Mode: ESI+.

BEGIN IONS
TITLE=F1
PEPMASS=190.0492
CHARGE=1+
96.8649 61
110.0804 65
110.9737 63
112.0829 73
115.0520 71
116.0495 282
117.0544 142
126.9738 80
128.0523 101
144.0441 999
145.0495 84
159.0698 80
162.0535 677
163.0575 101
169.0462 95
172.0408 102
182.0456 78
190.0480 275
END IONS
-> Likely formula C10H7NO3 ([M+H]+, ion C10H8NO3+). (p = 0.96). Retention time: 1.3 min.
Chance of each structure for C10H7NO3 [M+H]+: Kynurenic acid, O=C(O)c1cc(=O)c2ccccc2[nH]1: 0.35; 8-hydroxy-2-quinolinecarboxylic acid, O=C(O)c1ccc2cccc(O)c2n1: 0.05; none of these: 0.60
Fragment ions: 190.0480: C10H8NO3+ precursor; 162.0535: C9H8NO2+ (loss of CO); 144.0441: C9H6NO+ (loss of CH2O2); 116.0495: C8H6N+ (loss of C2H2O3)

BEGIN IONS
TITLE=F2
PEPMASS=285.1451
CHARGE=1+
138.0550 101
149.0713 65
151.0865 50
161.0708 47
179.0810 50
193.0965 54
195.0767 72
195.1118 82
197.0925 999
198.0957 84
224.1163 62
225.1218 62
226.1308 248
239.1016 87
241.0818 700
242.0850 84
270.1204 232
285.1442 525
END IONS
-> [M+H]+ of C13H20N2O5. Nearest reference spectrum Palythene, C(=O)(O)CN=C1CC(O)(CO)CC(NC=CC)=C1OC; the fit is partial, so an isomer is as likely. Could also be CCC=NC1=C(OC)C(=NCC(=O)O)CC(O)(CO)C1. Retention time: 0.4 min.
Fragment ions: 285.1442: C13H21N2O5+ precursor; 270.1204: C12H18N2O5+•; 241.0818: C10H13N2O5+ (loss of C3H8); 239.1016: C11H15N2O4+ (loss of C2H6O); 226.1308: C11H18N2O3+•; 197.0925: C9H13N2O3+ (loss of C4H8O2); 195.1118: C10H15N2O2+ (loss of C3H6O3); 179.0810: C9H11N2O2+; 138.0550: C7H8NO2+

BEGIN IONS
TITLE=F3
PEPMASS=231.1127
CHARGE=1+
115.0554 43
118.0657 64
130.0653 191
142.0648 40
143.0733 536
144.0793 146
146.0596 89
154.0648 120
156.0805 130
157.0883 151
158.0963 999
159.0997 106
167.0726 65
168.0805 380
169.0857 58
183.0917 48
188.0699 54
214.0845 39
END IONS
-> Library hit: Tetrahydroharman-3-carboxylic acid; C13H14N2O2; [M+H]+; c12c([nH]c3ccccc13)C(C)NC(C(=O)O)C2. Retention time: 2.6 min.
Fragment ions: 214.0845: C13H12NO2+ (loss of NH3); 188.0699: C11H10NO2+ (loss of C2H5N); 168.0805: C12H10N+ (loss of CH5NO2); 158.0963: C11H12N+ (loss of C2H3NO2); 157.0883: C11H11N+•; 156.0805: C11H10N+ (loss of C2H5NO2); 154.0648: C11H8N+ (loss of C2H7NO2); 146.0596: C9H8NO+ (loss of C4H7NO); 143.0733: C10H9N+•; 142.0648: C10H8N+ (loss of C3H7NO2); 130.0653: C9H8N+ indolylmethyl (quinolinium); 118.0657: C8H8N+

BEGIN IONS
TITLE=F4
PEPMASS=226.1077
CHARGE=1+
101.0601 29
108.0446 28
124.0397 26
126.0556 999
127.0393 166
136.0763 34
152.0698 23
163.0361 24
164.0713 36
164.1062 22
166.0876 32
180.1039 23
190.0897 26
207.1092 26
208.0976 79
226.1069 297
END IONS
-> Likely formula C11H15NO4 ([M+H]+, ion C11H16NO4+). (p = 0.94). Retention time: 0.7 min.
Chance of each structure for C11H15NO4 [M+H]+: 5-(3-hydroxy-2-methyl-4-oxo-1-pyridinyl)pentanoic acid, Cc1c(O)c(=O)ccn1CCCCC(=O)O: 0.22; none of these: 0.78
Fragment ions: 226.1069: C11H16NO4+ precursor; 208.0976: C11H14NO3+ (loss of H2O); 127.0393: C6H7O3+ (loss of C5H9NO); 126.0556: C6H8NO2+

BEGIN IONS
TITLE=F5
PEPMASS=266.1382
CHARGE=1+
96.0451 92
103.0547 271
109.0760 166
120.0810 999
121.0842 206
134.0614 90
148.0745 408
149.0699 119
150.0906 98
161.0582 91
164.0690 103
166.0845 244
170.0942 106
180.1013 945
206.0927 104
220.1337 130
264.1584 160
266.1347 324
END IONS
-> The ion is C14H20NO4+. Class: Carboxylic acids and derivatives. (p = 0.99). Retention time: 1.5 min.
Fragment ions: 220.1337: C13H18NO2+ (loss of CH2O2); 206.0927: C12H14O3+•; 180.1013: C10H14NO2+ (loss of C4H6O2); 150.0906: C9H12NO+; 148.0745: C9H10NO+; 120.0810: C8H10N+; 103.0547: C8H7+; 96.0451: C5H6NO+

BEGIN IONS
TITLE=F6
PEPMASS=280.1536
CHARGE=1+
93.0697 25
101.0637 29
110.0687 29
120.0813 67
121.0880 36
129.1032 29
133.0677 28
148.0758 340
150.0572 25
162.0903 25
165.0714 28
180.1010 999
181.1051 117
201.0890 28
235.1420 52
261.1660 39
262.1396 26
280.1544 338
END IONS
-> The ion is C15H22NO4+. (p = 0.99). Retention time: 2.5 min.
Fragment ions: 280.1544: C15H22NO4+ precursor; 180.1010: C10H14NO2+; 148.0758: C9H10NO+; 120.0813: C8H10N+

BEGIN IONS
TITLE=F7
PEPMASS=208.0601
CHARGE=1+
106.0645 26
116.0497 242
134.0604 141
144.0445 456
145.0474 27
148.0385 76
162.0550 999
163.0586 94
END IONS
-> Likely formula C10H9NO4 ([M+H]+, ion C10H10NO4+). (p = 1.00). Retention time: 1.8 min.
Chance of each structure for C10H9NO4 [M+H]+: 2-(7-hydroxy-2-oxo-1,3-dihydroindol-3-yl)acetic acid, O=C(O)CC1C(=O)Nc2c(O)cccc21: 0.14; 2-(6-hydroxy-2-oxo-1,3-dihydroindol-3-yl)acetic acid, O=C(O)CC1C(=O)Nc2cc(O)ccc21: 0.05; 2-(5-hydroxy-2-oxo-1,3-dihydroindol-3-yl)acetic acid, O=C(O)CC1C(=O)Nc2ccc(O)cc21 (in silico): 0.03; none of these: 0.78
Fragment ions: 162.0550: C9H8NO2+ (loss of CH2O2); 148.0385: C8H6NO2+ (loss of C2H4O2); 144.0445: C9H6NO+ (loss of CH2O2 + H2O); 134.0604: C8H8NO+ (loss of C2H2O3); 116.0497: C8H6N+ (loss of C2H4O4)

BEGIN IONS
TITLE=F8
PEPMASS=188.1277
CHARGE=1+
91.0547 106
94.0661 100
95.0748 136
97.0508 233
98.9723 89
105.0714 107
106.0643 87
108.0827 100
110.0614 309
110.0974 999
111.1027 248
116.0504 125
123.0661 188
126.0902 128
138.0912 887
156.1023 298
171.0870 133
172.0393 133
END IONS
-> Likely formula C9H17NO3 ([M+H]+, ion C9H18NO3+). (p = 0.92). Retention time: 3.2 min.
Fragment ions: 156.1023: C8H14NO2+ (loss of CH4O); 138.0912: C8H12NO+ (loss of CH6O2); 126.0902: C7H12NO+ (loss of C2H6O2); 110.0974: C7H12N+ (loss of C2H6O3); 106.0643: C7H8N+ (loss of C2H10O3); 94.0661: C6H8N+ (loss of C3H10O3); 91.0547: C7H7+ (loss of C2H11NO3)

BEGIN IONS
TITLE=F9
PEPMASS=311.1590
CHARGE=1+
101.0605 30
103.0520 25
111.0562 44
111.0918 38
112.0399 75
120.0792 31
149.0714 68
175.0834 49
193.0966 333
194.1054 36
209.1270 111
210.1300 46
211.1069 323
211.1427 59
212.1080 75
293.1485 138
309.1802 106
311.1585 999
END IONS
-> Ion formula probably C15H23N2O5+. (p = 0.59). Retention time: 2.7 min.
Fragment ions: 311.1585: C15H23N2O5+ precursor; 293.1485: C15H21N2O4+ (loss of H2O); 211.1427: C11H19N2O2+; 211.1069: C10H15N2O3+; 209.1270: C11H17N2O2+; 194.1054: C10H14N2O2+•; 193.0966: C10H13N2O2+; 149.0714: C8H9N2O+; 112.0399: C5H6NO2+; 111.0918: C6H11N2+; 111.0562: C5H7N2O+; 101.0605: C5H9O2+

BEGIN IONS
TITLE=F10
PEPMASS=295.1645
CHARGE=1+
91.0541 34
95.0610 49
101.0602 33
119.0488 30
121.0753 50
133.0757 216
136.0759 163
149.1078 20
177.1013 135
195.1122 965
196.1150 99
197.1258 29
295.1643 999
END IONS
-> The ion is C15H23N2O4+. (p = 0.99). Retention time: 2.1 min.
Fragment ions: 295.1643: C15H23N2O4+ precursor; 195.1122: C10H15N2O2+; 177.1013: C10H13N2O+; 136.0759: C8H10NO+; 133.0757: C8H9N2+; 121.0753: C7H9N2+; 95.0610: C5H7N2+

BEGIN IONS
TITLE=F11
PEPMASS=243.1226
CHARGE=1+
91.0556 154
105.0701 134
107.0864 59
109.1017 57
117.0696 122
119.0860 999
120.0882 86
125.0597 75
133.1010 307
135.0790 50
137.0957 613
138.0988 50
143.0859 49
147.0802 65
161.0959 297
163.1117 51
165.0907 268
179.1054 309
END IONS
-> The ion is C12H19O5+. (p = 1.00). Retention time: 3.5 min.
Fragment ions: 179.1054: C11H15O2+ (loss of CH2O2 + H2O); 165.0907: C10H13O2+ (loss of C2H6O3); 163.1117: C11H15O+ (loss of CH4O4); 161.0959: C11H13O+ (loss of CH6O4); 147.0802: C10H11O+ (loss of C2H8O4); 143.0859: C11H11+; 137.0957: C9H13O+; 133.1010: C10H13+; 125.0597: C7H9O2+; 119.0860: C9H11+; 117.0696: C9H9+; 109.1017: C8H13+; 107.0864: C8H11+; 105.0701: C8H9+

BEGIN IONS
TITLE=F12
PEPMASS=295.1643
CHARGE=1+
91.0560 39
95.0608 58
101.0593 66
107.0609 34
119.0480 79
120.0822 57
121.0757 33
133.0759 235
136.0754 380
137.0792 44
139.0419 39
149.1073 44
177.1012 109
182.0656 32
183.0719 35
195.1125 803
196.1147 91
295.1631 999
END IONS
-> The ion is C15H23N2O4+. (p = 0.99). Retention time: 2.0 min.
Fragment ions: 295.1631: C15H23N2O4+ precursor; 195.1125: C10H15N2O2+; 177.1012: C10H13N2O+; 149.1073: C9H13N2+; 136.0754: C8H10NO+; 133.0759: C8H9N2+; 121.0757: C7H9N2+; 119.0480: C8H7O+; 107.0609: C6H7N2+; 101.0593: C5H9O2+; 95.0608: C5H7N2+

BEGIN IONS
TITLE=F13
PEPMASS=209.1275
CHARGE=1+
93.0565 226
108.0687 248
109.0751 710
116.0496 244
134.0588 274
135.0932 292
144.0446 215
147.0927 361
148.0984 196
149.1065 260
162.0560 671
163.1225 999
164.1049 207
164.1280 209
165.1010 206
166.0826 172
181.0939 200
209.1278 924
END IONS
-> The ion is C11H17N2O2+. (p = 0.99). Retention time: 1.7 min.
Fragment ions: 209.1278: C11H17N2O2+ precursor; 165.1010: C9H13N2O+ (loss of C2H4O); 163.1225: C10H15N2+ (loss of CH2O2); 149.1065: C9H13N2+ (loss of C2H4O2); 148.0984: C9H12N2+•; 134.0588: C8H8NO+ (loss of C3H9NO); 116.0496: C8H6N+ (loss of C3H11NO2); 109.0751: C6H9N2+; 108.0687: C6H8N2+•; 93.0565: C6H7N+•

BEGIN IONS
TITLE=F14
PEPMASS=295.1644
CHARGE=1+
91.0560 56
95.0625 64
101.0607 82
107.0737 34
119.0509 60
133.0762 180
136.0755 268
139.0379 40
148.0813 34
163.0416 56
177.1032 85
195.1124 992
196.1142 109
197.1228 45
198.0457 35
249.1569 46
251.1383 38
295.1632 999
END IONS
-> The ion is C15H23N2O4+. (p = 0.99). Retention time: 1.9 min.
Fragment ions: 295.1632: C15H23N2O4+ precursor; 195.1124: C10H15N2O2+; 139.0379: C7H7O3+; 136.0755: C8H10NO+; 133.0762: C8H9N2+

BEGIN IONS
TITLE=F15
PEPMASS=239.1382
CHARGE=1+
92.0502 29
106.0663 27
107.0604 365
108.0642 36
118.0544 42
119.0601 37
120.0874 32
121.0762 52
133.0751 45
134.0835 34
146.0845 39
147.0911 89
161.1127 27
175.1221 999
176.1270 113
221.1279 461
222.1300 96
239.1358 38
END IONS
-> The ion is C12H19N2O3+. (p = 1.00). Retention time: 2.3 min.
Fragment ions: 239.1358: C12H19N2O3+ precursor; 221.1279: C12H17N2O2+ (loss of H2O); 175.1221: C11H15N2+ (loss of CH2O2 + H2O); 147.0911: C9H11N2+ (loss of C3H8O3); 133.0751: C8H9N2+; 121.0762: C7H9N2+; 107.0604: C6H7N2+

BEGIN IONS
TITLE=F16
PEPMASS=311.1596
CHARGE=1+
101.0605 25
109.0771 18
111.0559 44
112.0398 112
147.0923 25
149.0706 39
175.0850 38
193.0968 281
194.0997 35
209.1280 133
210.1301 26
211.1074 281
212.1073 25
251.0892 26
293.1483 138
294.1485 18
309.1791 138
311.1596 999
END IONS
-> Ion formula probably C15H23N2O5+. (p = 0.59). Retention time: 2.7 min.
Fragment ions: 311.1596: C15H23N2O5+ precursor; 293.1483: C15H21N2O4+ (loss of H2O); 212.1073: C14H14NO+ (loss of CH9NO4); 211.1074: C10H15N2O3+; 209.1280: C11H17N2O2+; 193.0968: C10H13N2O2+; 149.0706: C8H9N2O+; 147.0923: C9H11N2+; 112.0398: C5H6NO2+; 111.0559: C5H7N2O+; 101.0605: C5H9O2+

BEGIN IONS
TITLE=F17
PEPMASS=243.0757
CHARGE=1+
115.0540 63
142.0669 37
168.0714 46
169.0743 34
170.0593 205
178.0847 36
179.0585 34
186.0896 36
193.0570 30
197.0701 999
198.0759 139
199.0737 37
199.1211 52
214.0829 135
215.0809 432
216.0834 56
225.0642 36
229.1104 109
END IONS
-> Likely formula C13H10N2O3 ([M+H]+, ion C13H11N2O3+). (p = 0.96). Retention time: 1.5 min.
Chance of each structure for C13H10N2O3 [M+H]+: Cc1nc(C(=O)O)cc2c1[nH]c1ccc(O)cc12 (in silico): 0.08; 5-(6-hydroxy-1H-indol-3-yl)-1H-pyrrole-2-carboxylic acid, O=C(O)c1ccc(-c2c[nH]c3cc(O)ccc23)[nH]1: 0.04; Cc1nc(C(=O)O)cc2c1[nH]c1cc(O)ccc12 (in silico): 0.03; 5-(4-hydroxy-1H-indol-3-yl)-1H-pyrrole-2-carboxylic acid, O=C(O)c1ccc(-c2c[nH]c3cccc(O)c23)[nH]1: 0.03; none of these: 0.82
Fragment ions: 215.0809: C12H11N2O2+ (loss of CO); 197.0701: C12H9N2O+ (loss of CH2O2); 170.0593: C11H8NO+ (loss of C2H3NO2); 115.0540: C9H7+

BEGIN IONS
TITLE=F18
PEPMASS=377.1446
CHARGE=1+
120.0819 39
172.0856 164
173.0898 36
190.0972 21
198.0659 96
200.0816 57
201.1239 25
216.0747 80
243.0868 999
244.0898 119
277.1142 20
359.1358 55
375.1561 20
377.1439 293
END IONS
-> C17H20N4O6, seen as [M+H]+; assigned to Riboflavin, Cc1cc2nc3c(=O)[nH]c(=O)nc-3n(CC(O)C(O)C(O)CO)c2cc1C. Class: Pteridines and derivatives. (p = 0.93). Retention time: 2.8 min.
Chance of each structure for C17H20N4O6 [M+H]+: Riboflavin, Cc1cc2nc3c(=O)[nH]c(=O)nc-3n(CC(O)C(O)C(O)CO)c2cc1C: 0.93; none of these: 0.07
Fragment ions: 377.1439: C17H21N4O6+ precursor; 359.1358: C17H19N4O5+ (loss of H2O); 200.0816: C11H10N3O+; 198.0659: C11H8N3O+; 172.0856: C10H10N3+

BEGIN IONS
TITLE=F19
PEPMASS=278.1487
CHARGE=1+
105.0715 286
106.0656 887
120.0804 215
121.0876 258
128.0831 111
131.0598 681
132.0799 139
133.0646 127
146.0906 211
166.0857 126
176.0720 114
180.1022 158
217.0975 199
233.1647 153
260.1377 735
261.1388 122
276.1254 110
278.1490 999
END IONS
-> Ion formula probably C14H20N3O3+. (p = 0.77). Retention time: 2.8 min.
Fragment ions: 278.1490: C14H20N3O3+ precursor; 260.1377: C14H18N3O2+ (loss of H2O); 217.0975: C12H13N2O2+ (loss of C2H7NO); 180.1022: C10H14NO2+ (loss of C4H6N2O); 166.0857: C9H12NO2+; 132.0799: C9H10N+; 131.0598: C8H7N2+; 121.0876: C8H11N+•; 120.0804: C8H10N+; 106.0656: C7H8N+

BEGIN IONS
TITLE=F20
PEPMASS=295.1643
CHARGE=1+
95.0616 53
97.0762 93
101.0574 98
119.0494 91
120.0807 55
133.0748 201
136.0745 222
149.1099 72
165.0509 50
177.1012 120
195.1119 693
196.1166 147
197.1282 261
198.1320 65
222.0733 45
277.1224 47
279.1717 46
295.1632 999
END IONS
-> The ion is C15H23N2O4+. (p = 0.99). Retention time: 2.2 min.
Fragment ions: 295.1632: C15H23N2O4+ precursor; 197.1282: C10H17N2O2+ (loss of C5H6O2); 195.1119: C10H15N2O2+; 177.1012: C10H13N2O+; 136.0745: C8H10NO+; 133.0748: C8H9N2+; 120.0807: C8H10N+; 119.0494: C8H7O+; 97.0762: C5H9N2+

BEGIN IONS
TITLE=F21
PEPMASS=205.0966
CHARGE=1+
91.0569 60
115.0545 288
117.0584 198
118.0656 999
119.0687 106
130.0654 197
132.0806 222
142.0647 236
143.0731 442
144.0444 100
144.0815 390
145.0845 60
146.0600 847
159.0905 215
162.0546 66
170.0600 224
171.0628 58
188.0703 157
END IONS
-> C11H12N2O2, seen as [M+H]+. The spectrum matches Tryptophan, NC(Cc1c[nH]c2ccccc12)C(=O)O (MSI level 2). Retention time: 0.9 min.
Fragment ions: 188.0703: C11H10NO2+ (loss of NH3); 170.0600: C11H8NO+ (loss of H2O + NH3); 159.0905: C10H11N2+ tryptophan immonium; 146.0600: C9H8NO+ (loss of C2H5NO); 144.0815: C10H10N+ (loss of CH3NO2); 143.0731: C10H9N+•; 142.0647: C10H8N+ (loss of CH5NO2); 132.0806: C9H10N+ from *Cc1c[nH]c2ccccc12; 130.0654: C9H8N+ indolylmethyl (quinolinium); 118.0656: C8H8N+ from *c1c[nH]c2ccccc12; 115.0545: C9H7+ (loss of C2H6N2O2)

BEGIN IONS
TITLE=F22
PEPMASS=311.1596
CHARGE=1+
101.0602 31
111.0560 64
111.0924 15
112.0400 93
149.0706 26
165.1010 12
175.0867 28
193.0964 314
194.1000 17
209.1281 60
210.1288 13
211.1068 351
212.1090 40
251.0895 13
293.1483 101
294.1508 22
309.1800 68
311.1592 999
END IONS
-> Ion formula probably C15H23N2O5+. (p = 0.59). Retention time: 2.7 min.
Fragment ions: 311.1592: C15H23N2O5+ precursor; 293.1483: C15H21N2O4+ (loss of H2O); 211.1068: C10H15N2O3+; 209.1281: C11H17N2O2+; 193.0964: C10H13N2O2+; 175.0867: C10H11N2O+; 149.0706: C8H9N2O+; 112.0400: C5H6NO2+; 111.0924: C6H11N2+; 111.0560: C5H7N2O+; 101.0602: C5H9O2+

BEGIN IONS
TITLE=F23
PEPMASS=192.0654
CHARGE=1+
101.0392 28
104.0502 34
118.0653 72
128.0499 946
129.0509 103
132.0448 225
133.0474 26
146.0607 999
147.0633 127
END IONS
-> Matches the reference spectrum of (2-oxo-2,3-dihydro-1H-indol-3-yl)acetic acid. Formula C10H9NO3, ion [M+H]+, structure C(C(=O)O)C1C(O)=Nc2ccccc21. Stereochemistry is not determined. Retention time: 2.8 min.
Fragment ions: 146.0607: C9H8NO+ (loss of CH2O2); 132.0448: C8H6NO+ from *C1C(O)=Nc2ccccc21; 128.0499: C9H6N+ (loss of CH2O2 + H2O); 118.0653: C8H8N+ (loss of C2H2O3); 104.0502: C7H6N+ (loss of C3H4O3); 101.0392: C8H5+ (loss of C2H5NO3)

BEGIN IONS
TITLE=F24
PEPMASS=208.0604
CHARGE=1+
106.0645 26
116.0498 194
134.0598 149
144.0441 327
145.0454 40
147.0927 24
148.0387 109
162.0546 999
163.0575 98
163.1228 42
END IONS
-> Likely formula C10H9NO4 ([M+H]+, ion C10H10NO4+). (p = 0.99). Retention time: 1.7 min.
Chance of each structure for C10H9NO4 [M+H]+: 2-(7-hydroxy-2-oxo-1,3-dihydroindol-3-yl)acetic acid, O=C(O)CC1C(=O)Nc2c(O)cccc21: 0.14; 2-(6-hydroxy-2-oxo-1,3-dihydroindol-3-yl)acetic acid, O=C(O)CC1C(=O)Nc2cc(O)ccc21: 0.05; 2-(5-hydroxy-2-oxo-1,3-dihydroindol-3-yl)acetic acid, O=C(O)CC1C(=O)Nc2ccc(O)cc21 (in silico): 0.03; none of these: 0.78
Fragment ions: 162.0546: C9H8NO2+ (loss of CH2O2); 148.0387: C8H6NO2+ (loss of C2H4O2); 144.0441: C9H6NO+ (loss of CH2O2 + H2O); 134.0598: C8H8NO+ (loss of C2H2O3); 116.0498: C8H6N+ (loss of C2H4O4)

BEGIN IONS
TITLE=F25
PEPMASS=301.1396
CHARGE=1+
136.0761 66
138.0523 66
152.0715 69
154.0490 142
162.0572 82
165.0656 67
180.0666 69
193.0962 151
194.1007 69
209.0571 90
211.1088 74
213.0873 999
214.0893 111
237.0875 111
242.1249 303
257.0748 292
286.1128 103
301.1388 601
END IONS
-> Likely formula C13H20N2O6 ([M+H]+, ion C13H21N2O6+). (p = 0.92). Retention time: 0.4 min.
Chance of each structure for C13H20N2O6 [M+H]+: COC1=C(NC=CCO)CC(O)(CO)CC1=NCC(=O)O (in silico): 0.08; CC=CNC1=C(OC)C(=NCC(=O)O)C(O)C(O)(CO)C1 (in silico): 0.03; none of these: 0.89
Fragment ions: 301.1388: C13H21N2O6+ precursor; 257.0748: C10H13N2O6+ (loss of C3H8); 242.1249: C11H18N2O4+•; 237.0875: C11H13N2O4+ (loss of C2H8O2); 213.0873: C9H13N2O4+ (loss of C4H8O2); 211.1088: C10H15N2O3+ (loss of C3H6O3); 193.0962: C10H13N2O2+; 165.0656: C8H9N2O2+; 154.0490: C7H8NO3+; 152.0715: C8H10NO2+; 136.0761: C8H10NO+

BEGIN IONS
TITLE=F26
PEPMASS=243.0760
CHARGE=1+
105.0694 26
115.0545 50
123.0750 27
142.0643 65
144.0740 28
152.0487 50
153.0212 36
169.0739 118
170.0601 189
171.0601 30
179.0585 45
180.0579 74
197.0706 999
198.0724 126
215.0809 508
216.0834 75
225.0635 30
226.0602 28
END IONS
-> Likely formula C13H10N2O3 ([M+H]+, ion C13H11N2O3+). (p = 0.97). Retention time: 2.1 min.
Chance of each structure for C13H10N2O3 [M+H]+: Cc1nc(C(=O)O)cc2c1[nH]c1ccc(O)cc12 (in silico): 0.08; 5-(6-hydroxy-1H-indol-3-yl)-1H-pyrrole-2-carboxylic acid, O=C(O)c1ccc(-c2c[nH]c3cc(O)ccc23)[nH]1: 0.04; Cc1nc(C(=O)O)cc2c1[nH]c1cc(O)ccc12 (in silico): 0.03; 5-(4-hydroxy-1H-indol-3-yl)-1H-pyrrole-2-carboxylic acid, O=C(O)c1ccc(-c2c[nH]c3cccc(O)c23)[nH]1: 0.03; none of these: 0.82
Fragment ions: 215.0809: C12H11N2O2+ (loss of CO); 197.0706: C12H9N2O+ (loss of CH2O2); 170.0601: C11H8NO+ (loss of C2H3NO2); 152.0487: C11H6N+ (loss of C2H5NO3); 142.0643: C10H8N+; 115.0545: C9H7+

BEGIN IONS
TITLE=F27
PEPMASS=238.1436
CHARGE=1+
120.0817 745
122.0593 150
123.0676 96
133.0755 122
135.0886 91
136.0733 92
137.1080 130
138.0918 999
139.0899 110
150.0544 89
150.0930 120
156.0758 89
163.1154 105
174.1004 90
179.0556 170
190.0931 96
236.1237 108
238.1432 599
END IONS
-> The ion is C13H20NO3+. (p = 0.95). Retention time: 0.5 min.
Chance of each structure: 3-tigloyloxy-6-(2'-hydroxy)-tropane, CC=C(C)C(=O)OC1CC2C(O)C(O)C(C1)N2C as [M+H-H2O]+: 0.14; CC=C(C)C(=O)OCC1=CCC2CCC(O)N12 as [M+H]+: 0.10; 7-Angelylretronecine, CC=C(C)C(=O)OC1CCN2CC=C(CO)C12 as [M+H]+: 0.05; CC=C(C)C(=O)OCC1=CCN2CCC(O)C12 as [M+H]+: 0.04; none of these: 0.67
Fragment ions: 238.1432: C13H20NO3+ precursor; 150.0544: C8H8NO2+ (loss of C5H12O); 138.0918: C8H12NO+; 122.0593: C7H8NO+; 120.0817: C8H10N+

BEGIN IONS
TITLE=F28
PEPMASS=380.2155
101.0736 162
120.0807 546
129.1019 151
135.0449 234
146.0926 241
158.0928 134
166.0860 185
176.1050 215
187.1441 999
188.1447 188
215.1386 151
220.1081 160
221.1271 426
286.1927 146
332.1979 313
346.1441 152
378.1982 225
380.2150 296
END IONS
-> Not annotated. Retention time: 3.8 min.

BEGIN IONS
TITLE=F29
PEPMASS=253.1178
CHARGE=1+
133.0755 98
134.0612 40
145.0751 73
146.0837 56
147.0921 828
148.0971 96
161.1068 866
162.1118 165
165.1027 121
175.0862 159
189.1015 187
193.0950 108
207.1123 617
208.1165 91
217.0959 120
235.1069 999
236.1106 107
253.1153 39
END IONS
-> The ion is C12H17N2O4+. (p = 1.00). Retention time: 3.5 min.
Fragment ions: 253.1153: C12H17N2O4+ precursor; 235.1069: C12H15N2O3+ (loss of H2O); 217.0959: C12H13N2O2+ (loss of 2 H2O); 207.1123: C11H15N2O2+ (loss of CH2O2); 189.1015: C11H13N2O+ (loss of CH2O2 + H2O); 175.0862: C10H11N2O+ (loss of C2H6O3); 165.1027: C9H13N2O+ (loss of C3H4O3); 161.1068: C10H13N2+ (loss of C2H4O4); 147.0921: C9H11N2+; 145.0751: C9H9N2+; 133.0755: C8H9N2+

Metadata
Organism: Homo sapiens
Acquired on: maXis
Run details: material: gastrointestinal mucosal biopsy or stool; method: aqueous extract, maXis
Data set: Human dataset
Keywords: Human, Gastrointestinal tract
Accession: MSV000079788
